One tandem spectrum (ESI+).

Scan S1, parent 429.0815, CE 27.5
strong (>30%): 121.029 [C7H5O2+] 163.112 234.016 [C11H6O6+•] 252.026 [C11H8O7+•] 260.031 [C13H8O6+•] 265.034 [C12H9O7+] 354.073 [C19H14O7+•]
medium (5-30%): 69.034 [C4H5O+] 85.029 [C4H5O2+] 109.029 [C6H5O2+] 127.039 [C6H7O3+] 147.044 [C9H7O2+] 177.018 [C9H5O4+] 178.026 [C9H6O4+•] 206.021 [C10H6O5+•] 207.029 [C10H7O5+] 235.023 [C11H7O6+] 247.024 [C12H7O6+] 291.014 [C13H7O8+] 309.024 [C13H9O9+] 355.079 385.092 [C20H17O8+]
Ion formula probably C21H17O10+.

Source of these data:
Study organism: Scutellaria barbata
Instrument: Q Exactive
Project: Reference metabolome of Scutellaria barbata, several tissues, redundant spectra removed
